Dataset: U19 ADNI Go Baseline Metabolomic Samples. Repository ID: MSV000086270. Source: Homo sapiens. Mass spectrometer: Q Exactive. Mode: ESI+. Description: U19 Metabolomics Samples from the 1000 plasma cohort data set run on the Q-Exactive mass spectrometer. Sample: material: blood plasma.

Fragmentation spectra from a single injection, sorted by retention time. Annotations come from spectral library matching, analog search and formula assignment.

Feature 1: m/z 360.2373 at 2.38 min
146.1175=100 C7H16NO2+;360.2378=76 C18H34NO6+ (precursor);123.1168=29 C9H15+;102.0918=26 C5H12NO+;159.0651=18 C7H11O4+;106.0865=14 C4H12NO2+;163.0753=14 C10H11O2+;147.1208=10;81.0705=8 C6H9+;115.0392=8 C5H7O3+;84.0813=7 C5H10N+;80.9483=6;90.9771=6;334.0155=6
Interpretation: C18H34NO6+; most likely C18H33NO6 as [M+H]+. No structure assigned. Confidence 0.95.
Chance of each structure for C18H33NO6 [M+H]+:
  COC(=O)CCC(=O)OC1CC(C)(C)N(OCC(C)(C)O)C(C)(C)C1 (4%)
  CC(C)(O)CON1C(C)(C)CC(OC(=O)CCCC(=O)O)CC1(C)C (3%)
  CC1(C)CC(O)CC(C)(C)N1CCOCCOC(=O)CCCC(=O)O (in silico) (3%)
  not listed (90%)

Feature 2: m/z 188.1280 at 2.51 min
170.1174=100 C9H16NO2+ (loss of H2O);125.0960=49 C8H13O+ (loss of CH5NO2);142.0862=45 C7H12NO2+ (loss of C2H6O);114.0551=39 C5H8NO2+ (loss of C4H10O);135.0804=35 C9H11O+ (loss of 2 H2O + NH3);107.0858=31 C8H11+ (loss of CH7NO3);71.0498=27 C4H7O+;97.1016=24 C7H13+ (loss of C2H5NO3);70.0658=23 C4H8N+;153.0910=23 C9H13O2+ (loss of H2O + NH3);142.1223=16 C8H16NO+ (loss of CH2O2);93.0703=15 C7H9+ (loss of C2H9NO3);79.0548=14 C6H7+;72.0814=14 C4H10N+
Interpretation: The ion is C9H18NO3+. Confidence 0.97.

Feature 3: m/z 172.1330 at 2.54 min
100.1124=100;109.1014=95 C8H13+ (loss of CH5NO2);67.0549=53 C5H7+;142.1463=28;148.9768=25;130.9664=21;128.1434=18;155.1065=13 C9H15O2+ (loss of NH3);149.9402=12;110.1047=11;95.0860=9 C7H11+ (loss of C2H7NO2);101.1158=9;72.0814=8;137.0958=7 C9H13O+ (loss of H2O + NH3)
Interpretation: The ion is C9H18NO2+. Confidence 1.00.

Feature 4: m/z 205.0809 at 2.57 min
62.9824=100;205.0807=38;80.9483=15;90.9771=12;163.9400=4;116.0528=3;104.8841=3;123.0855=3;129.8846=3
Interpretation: Unassigned.

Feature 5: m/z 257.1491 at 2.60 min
130.0498=100 C5H8NO3+;147.0761=40 C5H11N2O3+;129.0658=28 C5H9N2O2+;257.1496=24 C12H21N2O4+ (precursor);111.0808=19 C7H11O+;84.0450=19 C4H6NO+;128.1071=17 C7H14NO+;83.0862=17 C6H11+;55.0551=11 C4H7+;101.0713=10 C4H9N2O+;240.1229=10 C12H18NO4+ (loss of NH3);140.0682=10;239.0915=9;154.9692=7
Interpretation: C12H21N2O4+; most likely C12H20N2O4 as [M+H]+. No structure assigned. Class: Carboxylic acids and derivatives. Confidence 0.73.
Chance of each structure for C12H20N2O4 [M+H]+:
  N(2)-[(2E)-3-methylhex-2-enoyl]-glutamine, CCCC(C)=CC(=O)NC(CCC(N)=O)C(=O)O (17%)
  5-amino-2-(hept-2-enoylamino)-5-oxopentanoic acid, CCCCC=CC(=O)NC(CCC(N)=O)C(=O)O (in silico) (6%)
  not listed (77%)

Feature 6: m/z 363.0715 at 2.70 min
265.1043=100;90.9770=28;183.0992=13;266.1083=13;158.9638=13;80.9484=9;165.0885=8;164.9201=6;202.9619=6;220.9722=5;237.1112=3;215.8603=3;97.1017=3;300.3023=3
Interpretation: Unassigned.

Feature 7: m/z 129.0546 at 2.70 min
59.0499=100 C3H7O+ (loss of C3H2O2);101.0600=92 C5H9O2+ (loss of CO);97.0080=15;84.0449=10;84.0813=9;102.0634=7;87.0045=5;113.9638=4;120.0237=4;88.9530=4;78.9976=4;129.0547=3 C6H9O3+ (precursor);60.0532=3;74.0242=3
Interpretation: The ion is C6H9O3+. Confidence 1.00.

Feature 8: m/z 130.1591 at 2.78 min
57.0706=100 C4H9+ (loss of C4H11N);71.0861=74 C5H11+ (loss of C3H9N);86.0969=22 C5H12N+ (loss of C3H8);130.1590=21 C8H20N+ (precursor);97.0078=21;84.0813=13;87.0045=11;113.9637=10;84.0449=8;88.9530=7;120.0238=7;107.9507=6;88.0047=6;88.0761=6
Interpretation: The ion is C8H20N+. Class: Organonitrogen compounds. Confidence 0.90.

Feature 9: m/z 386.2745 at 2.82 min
89.0602=100 C4H9O2+;133.0858=55 C6H13O3+;147.1014=25 C7H15O3+;59.0499=18 C3H7O+;369.2477=17 C17H37O8+ (loss of NH3);103.0756=12 C5H11O2+;205.0807=8;90.9771=7;142.0031=6;242.7751=6;271.8941=6;80.9484=5
Interpretation: C17H40NO8+; most likely C17H36O8 as [M+NH4]+. No structure assigned. Class: Organooxygen compounds. Confidence 0.96.

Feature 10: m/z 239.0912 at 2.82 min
193.0858=100 C11H13O3+ (loss of CH2O2);179.0701=100 C10H11O3+ (loss of C2H4O2);239.0911=30 C12H15O5+ (precursor);194.0891=14;180.0734=13;221.0806=12 C12H13O4+ (loss of H2O);165.0545=5 C9H9O3+ (loss of C3H6O2);175.0751=3;147.0803=3;133.0648=3
Interpretation: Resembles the [M+H-H2O]+ spectrum of 3-hydroxy-4,6-nonadienoic acid (CCC=CC=CC(O)CC(=O)O, m/z 153.0910); the precursor differs by +C3H2O3. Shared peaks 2, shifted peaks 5. That gives C12H15O5+. The formula is firmer than the structure.

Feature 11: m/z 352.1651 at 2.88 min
120.0808=100 C8H10N+;188.0704=49 C11H10NO2+;205.0969=37 C11H13N2O2+;80.9483=26;90.9770=24;158.9639=8;121.0841=6;189.0735=6;352.1653=4 C20H22N3O3+ (precursor);159.0918=4 C10H11N2+;74.0971=3;143.1065=3;146.0599=3;132.0805=3
Interpretation: H-phe-trp-oh, NC(Cc1ccccc1)C(=O)NC(Cc1c[nH]c2ccccc12)C(=O)O or a close isomer (C20H21N3O3, [M+H]+). Class: Carboxylic acids and derivatives. Confidence 0.99.
Chance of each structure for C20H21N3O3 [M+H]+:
  H-phe-trp-oh, NC(Cc1ccccc1)C(=O)NC(Cc1c[nH]c2ccccc12)C(=O)O (99%)
  not listed (1%)

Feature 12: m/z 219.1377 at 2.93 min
177.0908=100 C11H13O2+ (loss of C3H6);219.1376=60 C14H19O2+ (precursor);90.9770=52;82.9453=28;164.0832=21 C10H12O2+•;178.0940=16;163.0754=12 C10H11O2+ (loss of C4H8);135.0805=6 C9H11O+ (loss of C5H8O);121.0654=5 C8H9O+ (loss of C6H10O);191.1068=4 C12H15O2+ (loss of C2H4);193.1333=3;159.0799=3;131.0855=3;111.1445=3
Interpretation: The ion is C14H19O2+. May be an in-source fragment. Confidence 0.95.

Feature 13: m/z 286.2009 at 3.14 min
85.0289=100 C4H5O2+;286.2008=48 C15H28NO4+ (precursor);227.1276=13 C12H19O4+ (loss of C3H9N);60.0815=11 C3H10N+;86.0323=5;97.1016=4;144.1018=3;125.0961=2;82.9455=2
Interpretation: The ion is C15H28NO4+. Class: Fatty Acyls. Confidence 1.00.

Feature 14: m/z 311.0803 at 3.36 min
311.0802=100 C12H15N4O4S+ (precursor);156.0765=66 C6H10N3O2+;156.0111=59 C6H6NO2S+;108.0446=30 C6H6NO+;92.0498=17 C6H6N+;245.1029=17 C12H13N4O2+ (loss of H2O2S);218.0227=11 C6H8N3O4S+ (loss of C6H7N);157.0797=5;155.0687=5;157.0146=4;154.0609=3 C6H8N3O2+;173.0582=3;230.0793=2;246.1068=2
Interpretation: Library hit: Sulfadimethoxine; C12H14N4O4S; [M+H]+; COc1nc(NS(=O)(=O)c2ccc(N)cc2)cc(OC)n1. Could also be Sulfadoxine (COc1ncnc(NS(=O)(=O)c2ccc(N)cc2)c1OC). Compound class: Benzene and substituted derivatives.

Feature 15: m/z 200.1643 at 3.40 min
81.0704=100 C6H9+;95.0859=91 C7H11+;85.0653=56 C5H9O+;147.1167=52 C11H15+ (loss of 2 H2O + NH3);128.1434=50;128.9508=47;131.9742=44;67.0549=37 C5H7+;165.1272=31 C11H17O+ (loss of H2O + NH3);71.0498=22 C4H7O+;183.1378=20 C11H19O2+ (loss of NH3);146.9611=18;69.0705=18 C5H9+;149.9847=17
Interpretation: The ion is C11H22NO2+. Confidence 0.96.

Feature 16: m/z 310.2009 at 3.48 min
85.0289=100 C4H5O2+;156.0767=49;156.0112=43;310.2009=38 C17H28NO4+ (precursor);108.0446=18 C6H6NO+;245.1032=13;218.0232=12;164.9204=11;92.0498=7 C6H6N+;121.1014=7 C9H13+;80.9484=6;90.9771=6;93.0705=5 C7H9+;251.1281=4 C14H19O4+ (loss of C3H9N)
Interpretation: Lipid: CAR 10:3 (C17H27NO4, [M+H]+).

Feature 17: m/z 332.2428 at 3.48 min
85.0288=100 C4H5O2+;332.2430=61 C17H34NO5+ (precursor);128.9535=52;149.0595=46 C9H9O2+;80.9483=33;90.9770=12;82.9452=12;60.0814=11 C3H10N+;196.9606=10;164.9197=9;145.0497=9 C6H9O4+;322.8965=9;135.1170=8 C10H15+;286.7946=8
Interpretation: Fragments are those of a acylcarnitine. Mass fits CAR 10:0;O, C17H33NO5, as [M+H]+.

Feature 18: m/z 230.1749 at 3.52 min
212.1642=100 C12H22NO2+ (loss of H2O);166.1588=25 C11H20N+ (loss of CH2O2 + H2O);149.1323=22 C11H17+ (loss of CH7NO3);213.1680=14;194.1539=11 C12H20NO+ (loss of 2 H2O);83.0860=8 C6H11+;93.0703=7 C7H9+;69.0705=6 C5H9+;121.1013=6 C9H13+;184.1693=6 C11H22NO+ (loss of CH2O2);177.1273=5 C12H17O+ (loss of 2 H2O + NH3);107.0857=5 C8H11+;81.0705=5 C6H9+;67.0549=5 C5H7+
Interpretation: C12H24NO3+; most likely C12H23NO3 as [M+H]+. No structure assigned. Class: Fatty Acyls. Confidence 0.97.
Chance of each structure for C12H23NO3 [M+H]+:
  12-amino-12-oxododecanoic acid, NC(=O)CCCCCCCCCCC(=O)O (in silico) (21%)
  not listed (79%)

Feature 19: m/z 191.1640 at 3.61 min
59.0498=100 C3H7O+;128.0192=62;57.0706=19 C4H9+;110.0088=8;100.0246=8;146.0295=6;105.9633=5;129.0199=5;62.9824=4;60.0532=3;133.0645=3;149.9523=2
Interpretation: C10H23O3+; most likely C10H22O3 as [M+H]+. No structure assigned. Class: Organooxygen compounds. Confidence 0.92.
Chance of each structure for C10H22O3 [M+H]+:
  1-(1-butoxypropan-2-yloxy)propan-2-ol, CCCCOCC(C)OCC(C)O (27%)
  2-(2-butoxypropoxy)propan-1-ol, CCCCOC(C)COC(C)CO (5%)
  3-(3-butoxypropoxy)propan-1-ol, CCCCOCCCOCCCO (in silico) (3%)
  1-(2-butoxypropoxy)propan-2-ol, CCCCOC(C)COCC(C)O (3%)
  not listed (62%)

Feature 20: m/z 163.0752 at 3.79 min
105.0338=100 C7H5O+ (loss of C3H6O);163.0751=31 C10H11O2+ (precursor);106.0372=12;100.0247=9;57.0708=7;118.0352=5;139.9821=4;148.0869=4;116.9664=4;142.0351=3;140.0303=3;119.9759=3;141.9794=3
Interpretation: The ion is C10H11O2+. Confidence 0.94.
